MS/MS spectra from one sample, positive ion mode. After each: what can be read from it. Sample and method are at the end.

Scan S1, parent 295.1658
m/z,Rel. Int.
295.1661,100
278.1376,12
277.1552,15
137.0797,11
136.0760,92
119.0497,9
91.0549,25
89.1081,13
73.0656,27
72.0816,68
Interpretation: Fragment formulas: 277.1552 C15H21N2O3+, 136.0760 C8H10NO+, 91.0549 C7H7+, 89.1081 C4H13N2+, 73.0656 C4H9O+, 72.0816 C4H10N+. C15H23N2O4+; most likely C15H22N2O4 as [M+H]+. No structure assigned. Confidence 0.97. RT 5.8 min.

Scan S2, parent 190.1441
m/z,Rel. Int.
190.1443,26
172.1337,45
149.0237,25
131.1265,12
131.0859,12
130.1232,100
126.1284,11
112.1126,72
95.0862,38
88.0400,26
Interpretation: Assigned ions: 172.1337 C9H18NO2+, 130.1232 C7H16NO+, 126.1284 C8H16N+, 112.1126 C7H14N+, 95.0862 C7H11+, 88.0400 C3H6NO2+. C9H20NO3+; most likely C9H19NO3 as [M+H]+. No structure assigned. Likely class: Carboxylic acids and derivatives. Confidence 0.96. RT 5.9 min.
Structure candidates for C9H19NO3 [M+H]+, most likely first: CCCCCC(O)C(N)CC(=O)O (in silico): 0.13 | not listed: 0.87

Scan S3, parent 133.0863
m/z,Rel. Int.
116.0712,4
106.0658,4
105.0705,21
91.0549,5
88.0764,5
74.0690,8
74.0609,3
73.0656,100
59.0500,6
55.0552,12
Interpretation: Assigned ions: 73.0656 C4H9O+, 59.0500 C3H7O+, 55.0552 C4H7+. C6H13O3+; most likely C6H12O3 as [M+H]+. No structure assigned. Confidence 0.97. RT 5.9 min.

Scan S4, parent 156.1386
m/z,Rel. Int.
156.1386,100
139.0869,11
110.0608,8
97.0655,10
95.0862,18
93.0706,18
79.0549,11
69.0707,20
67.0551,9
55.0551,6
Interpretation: The ion is C9H18NO+. Confidence 0.99. RT 5.9 min.
Structure candidates for C9H19NO2 [M+H-H2O]+, most likely first: 9-aminononanoic acid, NCCCCCCCCC(=O)O: 0.15 | not listed: 0.85

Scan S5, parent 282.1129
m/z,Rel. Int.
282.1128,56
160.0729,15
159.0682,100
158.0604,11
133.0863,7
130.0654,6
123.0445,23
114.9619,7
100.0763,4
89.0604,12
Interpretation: Fragment formulas: 158.0604 C10H8NO+, 130.0654 C9H8N+, 123.0445 C7H7O2+. C17H16NO3+; most likely C17H15NO3 as [M+H]+. No structure assigned. Confidence 0.98. RT 5.9 min.

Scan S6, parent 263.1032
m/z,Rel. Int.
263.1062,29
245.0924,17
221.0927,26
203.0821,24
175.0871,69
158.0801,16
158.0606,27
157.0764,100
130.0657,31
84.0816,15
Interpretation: Assigned ions: 221.0927 C11H13N2O3+, 203.0821 C11H11N2O2+, 175.0871 C10H11N2O+, 158.0606 C10H8NO+, 157.0764 C10H9N2+, 130.0657 C9H8N+. C13H15N2O4+; most likely C13H14N2O4 as [M+H]+. No structure assigned. Confidence 0.94. RT 5.9 min.
Structure candidates for C13H14N2O4 [M+H]+, most likely first: CC(=O)N1C(C(=O)O)CC2(O)c3ccccc3NC12: 0.22 | 2-acetamido-3-(2-oxo-1,3-dihydroindol-3-yl)propanoic acid, CC(=O)NC(CC1C(=O)Nc2ccccc21)C(=O)O: 0.16 | not listed: 0.62

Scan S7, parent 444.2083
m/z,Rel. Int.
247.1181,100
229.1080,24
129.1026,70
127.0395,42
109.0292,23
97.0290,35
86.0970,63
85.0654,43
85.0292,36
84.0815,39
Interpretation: The ion is C17H34NO12+. Confidence 1.00. RT 5.9 min.

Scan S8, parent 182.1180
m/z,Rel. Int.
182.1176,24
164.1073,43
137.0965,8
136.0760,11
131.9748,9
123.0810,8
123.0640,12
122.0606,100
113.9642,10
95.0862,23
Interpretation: Peaks explained: 164.1073 C10H14NO+, 122.0606 C7H8NO+. The ion is C10H16NO2+. Confidence 1.00. RT 6.1 min.

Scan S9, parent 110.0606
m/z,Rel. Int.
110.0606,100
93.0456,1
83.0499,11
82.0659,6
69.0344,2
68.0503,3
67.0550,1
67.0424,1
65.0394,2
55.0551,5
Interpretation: Assigned ions: 83.0499 C5H7O+, 82.0659 C5H8N+, 68.0503 C4H6N+, 55.0551 C4H7+. The ion is C6H8NO+. Confidence 0.95. RT 6.1 min.

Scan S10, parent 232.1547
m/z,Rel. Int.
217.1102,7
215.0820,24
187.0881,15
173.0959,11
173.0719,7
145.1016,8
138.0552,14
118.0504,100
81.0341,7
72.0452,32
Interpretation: Fragment formulas: 118.0504 C4H8NO3+, 81.0341 C5H5O+, 72.0452 C3H6NO+. The ion is C11H22NO4+. Confidence 0.96. RT 6.1 min.

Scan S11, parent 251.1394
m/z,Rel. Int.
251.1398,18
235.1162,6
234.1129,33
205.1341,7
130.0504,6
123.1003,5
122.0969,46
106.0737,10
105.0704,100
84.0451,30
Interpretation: C13H19N2O3+; most likely C13H18N2O3 as [M+H]+. No structure assigned. Likely class: Carboxylic acids and derivatives. Confidence 0.98. RT 6.2 min.
Structure candidates for C13H18N2O3 [M+H]+, most likely first: 2-amino-5-oxo-5-(2-phenylethylamino)pentanoic acid, NC(CCC(=O)NCCc1ccccc1)C(=O)O (in silico): 0.23 | not listed: 0.77

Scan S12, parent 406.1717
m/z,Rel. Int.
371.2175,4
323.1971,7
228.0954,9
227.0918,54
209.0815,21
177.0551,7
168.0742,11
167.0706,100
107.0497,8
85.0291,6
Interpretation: Peaks explained: 227.0918 C11H15O5+, 209.0815 C11H13O4+, 177.0551 C10H9O3+, 167.0706 C9H11O3+, 107.0497 C7H7O+, 85.0291 C4H5O2+. C17H28NO10+; most likely C17H24O10 as [M+NH4]+. No structure assigned. Confidence 1.00. RT 6.2 min.

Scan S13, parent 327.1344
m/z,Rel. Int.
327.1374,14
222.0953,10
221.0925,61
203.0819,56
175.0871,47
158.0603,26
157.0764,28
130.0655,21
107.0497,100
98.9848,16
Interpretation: C18H19N2O4+; most likely C18H18N2O4 as [M+H]+. No structure assigned. Confidence 0.97. RT 6.3 min.

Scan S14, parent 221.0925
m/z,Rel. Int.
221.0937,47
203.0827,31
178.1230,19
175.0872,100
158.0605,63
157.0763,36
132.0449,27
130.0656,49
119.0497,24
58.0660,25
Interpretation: Peaks explained: 203.0827 C11H11N2O2+, 175.0872 C10H11N2O+, 158.0605 C10H8NO+, 157.0763 C10H9N2+, 132.0449 C8H6NO+, 130.0656 C9H8N+. The ion is C11H13N2O3+. Confidence 1.00. RT 6.3 min.

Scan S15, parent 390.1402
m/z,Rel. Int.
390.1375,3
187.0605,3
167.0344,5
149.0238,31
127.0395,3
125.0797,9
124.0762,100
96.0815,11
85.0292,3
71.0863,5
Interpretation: Fragment formulas: 149.0238 C8H5O3+, 124.0762 C7H10NO+, 96.0815 C6H10N+, 71.0863 C5H11+. The ion is C16H24NO10+. Confidence 0.95. RT 6.3 min.

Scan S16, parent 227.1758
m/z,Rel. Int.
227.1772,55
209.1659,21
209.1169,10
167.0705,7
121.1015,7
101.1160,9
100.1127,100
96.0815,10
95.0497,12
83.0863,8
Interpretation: Main product ions: 209.1659 C12H21N2O+, 100.1127 C6H14N+, 95.0497 C6H7O+. Best ion formula, uncertain: C12H23N2O2+. Confidence 0.85. RT 6.3 min.

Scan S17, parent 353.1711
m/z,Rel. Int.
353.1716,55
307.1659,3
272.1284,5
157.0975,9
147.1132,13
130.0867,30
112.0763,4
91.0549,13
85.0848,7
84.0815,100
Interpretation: Assigned ions: 130.0867 C6H12NO2+, 91.0549 C7H7+, 84.0815 C5H10N+. C17H25N2O6+; most likely C17H24N2O6 as [M+H]+. No structure assigned. Confidence 0.99. RT 6.4 min.

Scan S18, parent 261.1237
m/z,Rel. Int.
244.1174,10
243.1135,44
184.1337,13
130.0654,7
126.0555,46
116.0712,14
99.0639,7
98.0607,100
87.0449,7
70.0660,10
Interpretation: Main product ions: 243.1135 C14H15N2O2+, 126.0555 C6H8NO2+, 116.0712 C5H10NO2+, 98.0607 C5H8NO+, 87.0449 C4H7O2+, 70.0660 C4H8N+. The ion is C14H17N2O3+. Confidence 1.00. RT 6.4 min.

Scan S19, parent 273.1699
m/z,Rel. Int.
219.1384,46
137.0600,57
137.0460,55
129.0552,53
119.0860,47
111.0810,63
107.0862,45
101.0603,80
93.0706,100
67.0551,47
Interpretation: Fragments: 101.0603 C5H9O2+, 93.0706 C7H9+. Formula only (level 4): C14H24O5, [M+H]+. RT 6.4 min.

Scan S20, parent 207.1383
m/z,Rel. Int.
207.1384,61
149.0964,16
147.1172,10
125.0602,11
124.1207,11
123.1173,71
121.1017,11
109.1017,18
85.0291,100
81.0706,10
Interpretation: Assigned ions: 149.0964 C10H13O+, 125.0602 C7H9O2+, 123.1173 C9H15+, 121.1017 C9H13+, 109.1017 C8H13+, 85.0291 C4H5O2+. The ion is C13H19O2+. Confidence 0.99. RT 6.4 min.

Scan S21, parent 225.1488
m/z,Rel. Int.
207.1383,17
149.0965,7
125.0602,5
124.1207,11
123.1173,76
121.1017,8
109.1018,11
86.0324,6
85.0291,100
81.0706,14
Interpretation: Main product ions: 207.1383 C13H19O2+, 123.1173 C9H15+, 85.0291 C4H5O2+. The ion is C13H21O3+. Confidence 1.00. RT 6.4 min.

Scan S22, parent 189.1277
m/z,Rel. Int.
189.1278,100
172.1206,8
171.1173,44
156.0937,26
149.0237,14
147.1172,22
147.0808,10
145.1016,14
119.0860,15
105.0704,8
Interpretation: Fragments: 171.1173 C13H15+, 147.1172 C11H15+, 145.1016 C11H13+, 119.0860 C9H11+. The ion is C13H17O+. Confidence 1.00. RT 6.4 min.

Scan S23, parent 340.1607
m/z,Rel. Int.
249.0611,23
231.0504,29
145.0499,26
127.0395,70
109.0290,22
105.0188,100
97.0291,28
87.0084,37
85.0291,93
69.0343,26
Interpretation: Assigned ions: 127.0395 C6H7O3+, 105.0188 C3H5O4+, 87.0084 C3H3O3+, 85.0291 C4H5O2+. C13H26NO9+; most likely C13H22O9 as [M+NH4]+. No structure assigned. Confidence 0.99. RT 6.4 min.
Structure candidates for C13H22O9 [M+NH4]+, most likely first: CCCCOC1OC(COC(=O)CC(=O)O)C(O)C(O)C1O (in silico): 0.11 | CC(C)COC1OC(COC(=O)CC(=O)O)C(O)C(O)C1O (in silico): 0.03 | not listed: 0.86

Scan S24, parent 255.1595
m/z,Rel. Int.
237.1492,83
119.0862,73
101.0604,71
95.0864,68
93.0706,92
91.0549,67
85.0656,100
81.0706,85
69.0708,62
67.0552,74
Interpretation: Assigned ions: 93.0706 C7H9+, 85.0656 C5H9O+. The ion is C14H23O4+. Confidence 1.00. RT 6.4 min.

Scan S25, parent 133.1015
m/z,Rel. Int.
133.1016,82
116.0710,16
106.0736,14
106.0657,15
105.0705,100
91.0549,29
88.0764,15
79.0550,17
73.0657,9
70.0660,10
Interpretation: Fragments: 105.0705 C8H9+, 91.0549 C7H7+, 79.0550 C6H7+. The ion is C10H13+. Likely class: Benzene and substituted derivatives. Confidence 1.00. RT 6.4 min.

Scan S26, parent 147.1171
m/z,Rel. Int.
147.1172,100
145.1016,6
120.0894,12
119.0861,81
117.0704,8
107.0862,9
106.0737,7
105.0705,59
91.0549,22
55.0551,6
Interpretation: Fragments: 119.0861 C9H11+, 105.0705 C8H9+. The ion is C11H15+. Confidence 1.00. RT 6.5 min.

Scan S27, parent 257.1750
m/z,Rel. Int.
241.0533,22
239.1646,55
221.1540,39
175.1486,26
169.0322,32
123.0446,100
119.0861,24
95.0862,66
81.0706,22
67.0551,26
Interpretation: Assigned ions: 239.1646 C14H23O3+, 123.0446 C7H7O2+, 95.0862 C7H11+. The ion is C14H25O4+. Confidence 1.00. RT 6.5 min.

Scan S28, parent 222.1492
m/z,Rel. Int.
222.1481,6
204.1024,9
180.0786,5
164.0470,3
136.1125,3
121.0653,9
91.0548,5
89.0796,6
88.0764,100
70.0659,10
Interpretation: The ion is C13H20NO2+. Confidence 0.99. RT 6.5 min.

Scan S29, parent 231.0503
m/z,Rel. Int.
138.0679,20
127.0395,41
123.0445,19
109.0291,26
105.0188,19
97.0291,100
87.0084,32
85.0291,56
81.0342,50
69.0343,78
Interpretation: The ion is C9H11O7+. Confidence 0.99. RT 6.5 min.
Structure candidates, most likely first: O=C(O)CC(=O)OCC1OC(O)C(O)C(O)C1O as [M+H-2H2O]+: 0.11 | O=C(O)CC(=O)OC1C(O)C(O)OC(CO)C1O as [M+H-2H2O]+: 0.07 | O=C1CC(=O)OC2C(O)C(O)OC(CO1)C2O as [M+H-H2O]+: 0.05 | not listed: 0.77

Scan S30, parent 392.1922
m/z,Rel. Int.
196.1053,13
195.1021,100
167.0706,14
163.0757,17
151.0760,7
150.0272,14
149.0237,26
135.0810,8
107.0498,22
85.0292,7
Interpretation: Main product ions: 195.1021 C11H15O3+, 149.0237 C8H5O3+. C17H30NO9+; most likely C17H26O9 as [M+NH4]+. No structure assigned. Confidence 0.95. RT 6.5 min.

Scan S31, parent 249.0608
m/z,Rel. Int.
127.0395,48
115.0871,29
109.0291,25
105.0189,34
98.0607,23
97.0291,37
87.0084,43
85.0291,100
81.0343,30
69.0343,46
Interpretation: Assigned ions: 127.0395 C6H7O3+, 85.0291 C4H5O2+, 69.0343 C4H5O+. The ion is C9H13O8+. Confidence 0.96. RT 6.5 min.
Structure candidates for C9H14O9 [M+H-H2O]+, most likely first: O=C(O)CC(=O)OCC1OC(O)C(O)C(O)C1O: 0.26 | not listed: 0.74

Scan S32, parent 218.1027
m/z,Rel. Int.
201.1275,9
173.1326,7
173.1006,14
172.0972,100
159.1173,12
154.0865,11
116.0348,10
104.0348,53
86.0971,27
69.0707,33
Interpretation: Fragment formulas: 172.0972 C8H14NO3+, 154.0865 C8H12NO2+, 116.0348 C4H6NO3+, 104.0348 C3H6NO3+, 86.0971 C5H12N+, 69.0707 C5H9+. C9H16NO5+; most likely C9H15NO5 as [M+H]+. No structure assigned. Likely class: Carboxylic acids and derivatives. Confidence 1.00. RT 6.5 min.
Structure candidates for C9H15NO5 [M+H]+, most likely first: 2-[(2-carboxyacetyl)amino]-3-methylpentanoic acid, CCC(C)C(NC(=O)CC(=O)O)C(=O)O (in silico): 0.17 | not listed: 0.83

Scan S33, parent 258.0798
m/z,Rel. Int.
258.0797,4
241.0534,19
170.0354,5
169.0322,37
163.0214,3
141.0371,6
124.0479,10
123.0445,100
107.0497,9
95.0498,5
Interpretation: Peaks explained: 169.0322 C8H9O2S+, 123.0445 C7H7O2+. The ion is C11H16NO4S+. Likely class: Carboxylic acids and derivatives. Confidence 1.00. RT 6.5 min.

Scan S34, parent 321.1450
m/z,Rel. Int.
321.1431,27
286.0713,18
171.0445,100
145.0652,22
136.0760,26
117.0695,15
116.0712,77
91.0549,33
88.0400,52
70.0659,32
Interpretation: C16H21N2O5+; most likely C16H20N2O5 as [M+H]+. No structure assigned. Confidence 0.85. RT 6.5 min.

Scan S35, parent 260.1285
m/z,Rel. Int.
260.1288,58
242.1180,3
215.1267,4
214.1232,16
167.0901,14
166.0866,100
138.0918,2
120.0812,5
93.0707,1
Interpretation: Fragments: 214.1232 C14H16NO+, 166.0866 C9H12NO2+. C15H18NO3+; most likely C15H17NO3 as [M+H]+. No structure assigned. Confidence 0.94. RT 6.6 min.

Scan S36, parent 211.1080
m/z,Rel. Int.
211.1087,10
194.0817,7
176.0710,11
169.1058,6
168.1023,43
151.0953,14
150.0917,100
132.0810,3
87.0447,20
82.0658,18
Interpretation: Main product ions: 168.1023 C9H14NO2+, 150.0917 C9H12NO+, 87.0447 C4H7O2+. C10H15N2O3+; most likely C10H14N2O3 as [M+H]+. No structure assigned. Confidence 0.97. RT 6.6 min.

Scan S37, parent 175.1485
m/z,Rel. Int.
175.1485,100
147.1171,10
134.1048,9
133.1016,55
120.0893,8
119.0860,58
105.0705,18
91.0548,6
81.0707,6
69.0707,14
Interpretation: Peaks explained: 133.1016 C10H13+, 119.0860 C9H11+. The ion is C13H19+. Confidence 1.00. RT 6.6 min.
Structure candidates for C13H20O [M+H-H2O]+, most likely first: 2,5,5-trimethyl-1,3,6,7-tetrahydronaphthalen-2-ol, CC1(O)CC=C2C(=CCCC2(C)C)C1: 0.12 | CC1=CC2=CC(O)CC(C)(C)C2CC1 (in silico): 0.03 | not listed: 0.85

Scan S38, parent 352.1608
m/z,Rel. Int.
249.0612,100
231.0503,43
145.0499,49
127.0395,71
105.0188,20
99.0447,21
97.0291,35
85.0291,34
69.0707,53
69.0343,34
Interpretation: Peaks explained: 249.0612 C9H13O8+, 127.0395 C6H7O3+, 69.0707 C5H9+. C14H26NO9+; most likely C14H22O9 as [M+NH4]+. No structure assigned. Confidence 0.95. RT 6.6 min.
Structure candidates for C14H22O9 [M+NH4]+, most likely first: CC(C)=CCOC1OC(COC(=O)CC(=O)O)C(O)C(O)C1O (in silico): 0.10 | C=CC(C)(C)OC1OC(COC(=O)CC(=O)O)C(O)C(O)C1O (in silico): 0.04 | not listed: 0.86

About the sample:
Sample origin: Cyrtopodium glutiniferum
MS platform: Q Exactive Plus
Preparation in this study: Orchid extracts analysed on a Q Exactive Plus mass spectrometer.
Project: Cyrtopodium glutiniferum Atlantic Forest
